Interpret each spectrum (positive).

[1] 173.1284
+++ [20-100%]: 86.0965 [C5H12N+ (C3H5NO2 lost)] 116.0706 [C5H10NO2+ (C3H7N lost)] 128.1068 [C7H14NO+ (CH3NO lost)] 87.0554 [C3H7N2O+ (C5H10O lost)] 70.0654 [C4H8N+ (C4H9NO2 lost)] 173.1281 [C8H17N2O2+ (precursor)] 60.0448 [C2H6NO+ (C6H11NO lost)] 84.0809 [C5H10N+ (C3H7NO2 lost)]
++ [5-20%]: 98.9842 100.0755 [C5H10NO+ (C3H7NO lost)] 127.0867 [C6H11N2O+ (C2H6O lost)] 72.0446 [C3H6NO+ (C5H11NO lost)] 101.0599 [C5H9O2+ (C3H8N2 lost)] 154.9418
What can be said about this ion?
Composition C8H17N2O2+; not identified further. Likely class: Carboxylic acids and derivatives. (p = 0.99). Elutes at 35 s.

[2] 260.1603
+++ [20-100%]: 84.0809 [C5H10N+ (C6H12N2O4 lost)] 86.0965 [C5H12N+ (C6H10N2O4 lost)] 214.1439 242.1523 96.0444 [C5H6NO+ (C6H16N2O3 lost)] 197.1285 [C10H17N2O2+ (CH5NO2 lost)] 129.1020 [C6H13N2O+ (C5H9NO3 lost)] 83.0604 [C4H7N2+ (C7H15NO4 lost)] 147.1127 [C6H15N2O2+ (C5H7NO2 lost)] 160.0865 [C9H10N3+ (C2H12O4 lost)] 123.0440 [C7H7O2+ (C4H15N3O2 lost)] 84.0445 [C4H6NO+ (C7H16N2O3 lost)]
++ [5-20%]: 130.0865 [C6H12NO2+ (C5H10N2O2 lost)] 132.1021 [C6H14NO2+ (C5H8N2O2 lost)]
What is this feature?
Ion C11H22N3O4+, likely [M+H]+ of C11H21N3O4; structure open. Likely class: Carboxylic acids and derivatives. (p = 0.97). Elutes at 32 s.

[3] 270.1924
+++ [20-100%]: 270.1921 [C12H24N5O2+ (precursor)] 211.1441 [C11H19N2O2+ (CH5N3 lost)] 183.1492 [C10H19N2O+ (C2H5N3O lost)]
++ [5-20%]: 253.1658 [C12H21N4O2+ (NH3 lost)] 98.0599 [C5H8NO+ (C7H16N4O lost)] 70.0653 [C4H8N+]
+ [0-5%]: 60.0560 86.0963 [C5H12N+ (C7H12N4O2 lost)] 212.1472
Identity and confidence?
Ion C12H24N5O2+, likely [M+H]+ of C12H23N5O2; structure open. (p = 0.98). Elutes at 40 s.
Candidates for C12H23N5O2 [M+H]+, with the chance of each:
  cyclo(L-Leu-Arg), CC(C)CC1NC(=O)C(CCCNC(=N)N)NC1=O (0.44)
  CCC(C)C1NC(=O)C(CCCNC(=N)N)NC1=O (in silico) (0.07)
  other (0.49)

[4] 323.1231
+++ [20-100%]: 102.0915 [C5H12NO+] 323.1242 [C15H19N2O6+ (precursor)] 84.0809 [C5H10N+] 70.0656 [C4H8N+] 60.0560
++ [5-20%]: 305.1132 [C15H17N2O5+ (H2O lost)] 86.0965 [C5H12N+] 87.0439 [C4H7O2+] 130.0866 [C6H12NO2+ (C9H7NO4 lost)] 157.0993 112.0876 120.0806 [C8H10N+]
Best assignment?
Level 4: C15H18N2O6 | [M+H]+. Elutes at 40 s.

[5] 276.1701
+++ [20-100%]: 259.1440 [C15H19N2O2+ (NH3 lost)] 276.1703 [C15H22N3O2+ (precursor)] 84.0809 [C5H10N+ (C10H12N2O2 lost)] 120.0807 [C8H10N+ (C7H12N2O2 lost)] 175.0867 [C10H11N2O+ (C5H11NO lost)]
++ [5-20%]: 231.1494 [C14H19N2O+ (CH3NO lost)] 91.0542 [C7H7+ (C8H15N3O2 lost)] 138.0549 [C7H8NO2+ (C8H14N2 lost)] 129.1020 [C6H13N2O+ (C9H9NO lost)] 203.0816 [C11H11N2O2+ (C4H11N lost)] 186.1279 [C13H16N+ (C2H6N2O2 lost)] 112.0758 [C6H10NO+ (C9H12N2O lost)] 126.0550 [C6H8NO2+ (C9H14N2 lost)]
+ [0-5%]: 130.0652 [C9H8N+ (C6H14N2O2 lost)]
Which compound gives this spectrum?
Composition C15H22N3O2+; not identified further. Likely class: Carboxylic acids and derivatives. (p = 1.00). Elutes at 34 s.
Candidates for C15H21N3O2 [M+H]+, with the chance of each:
  3-(4-aminobutyl)-6-benzylpiperazine-2,5-dione, NCCCCC1NC(=O)C(Cc2ccccc2)NC1=O (0.41)
  other (0.59)

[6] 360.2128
+++ [20-100%]: 86.0965 [C5H12N+] 185.1648 [C10H21N2O+ (C6H9NO5 lost)] 72.0810 [C4H10N+] 213.1593 [C11H21N2O2+ (C5H9NO4 lost)] 84.0808 [C5H10N+]
++ [5-20%]: 148.0604 [C5H10NO4+] 129.1020 [C6H13N2O+] 247.1280 [C10H19N2O5+ (C6H11NO lost)] 116.1069 [C6H14NO+] 130.0498 [C5H8NO3+]
What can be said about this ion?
Ion C16H30N3O6+, likely [M+H]+ of C16H29N3O6; structure open. Likely class: Polypeptides. (p = 0.97). Elutes at 35 s.
Candidates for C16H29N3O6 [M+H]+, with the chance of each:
  Ile-Val-Glu, CCC(C)C(N)C(=O)NC(C(=O)NC(CCC(=O)O)C(=O)O)C(C)C (0.48)
  Leu-Val-Glu, CC(C)CC(N)C(=O)NC(C(=O)NC(CCC(=O)O)C(=O)O)C(C)C (0.06)
  Val-Ile-Glu, CCC(C)C(NC(=O)C(N)C(C)C)C(=O)NC(CCC(=O)O)C(=O)O (0.04)
  other (0.42)

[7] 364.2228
+++ [20-100%]: 364.2245 [C19H30N3O4+ (precursor)] 167.1067 [C10H15O2+ (C9H15N3O2 lost)]
++ [5-20%]: 121.1008 [C9H13+] 84.0810 [C5H10N+] 318.2181 [C18H28N3O2+ (CH2O2 lost)] 110.0711 [C5H8N3+] 70.0654 [C4H8N+]
+ [0-5%]: 114.0662 [C4H8N3O+] 86.0349 86.0966 [C5H12N+] 312.0069 234.1282 [C17H16N+ (C2H14N2O4 lost)] 296.3457 293.2244
What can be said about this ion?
Tentative composition C19H30N3O4+. (p = 0.63). Elutes at 38 s.

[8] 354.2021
+++ [20-100%]: 354.2027 [C17H28N3O5+ (precursor)] 291.1699 [C16H23N2O3+ (CH5NO2 lost)]
++ [5-20%]: 309.1803 [C16H25N2O4+ (CH3NO lost)] 191.1178 [C11H15N2O+ (C6H13NO4 lost)] 84.0809 [C5H10N+]
+ [0-5%]: 225.1237 [C11H17N2O3+ (C6H11NO2 lost)] 101.0598 [C5H9O2+] 292.1731 125.0712 [C6H9N2O+] 130.0858 [C6H12NO2+] 310.2126 [C16H28N3O3+ (CO2 lost)]
What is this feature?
Tentative composition C17H28N3O5+. (p = 0.64). Elutes at 32 s.

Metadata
Species: Mus musculus
MS platform: Q Exactive
Study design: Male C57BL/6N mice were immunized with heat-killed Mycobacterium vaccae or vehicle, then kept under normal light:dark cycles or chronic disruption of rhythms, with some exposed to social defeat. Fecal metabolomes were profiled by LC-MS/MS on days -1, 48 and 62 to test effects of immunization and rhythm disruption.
Run details: setting: chronic disruption of rhythms; strain: C57BL/6N; social defeat: SHC; material: feces; treatment: vehicle (borate-buffered saline); latitude and longitude as deposited: 40.10 N, 107.25 W; method: C18 reverse phase, positive mode, Q Exactive; time: day -1
Project: ONR Primary - Stool
Keywords: GNPS, stool, sleep, metabolomics
Accession: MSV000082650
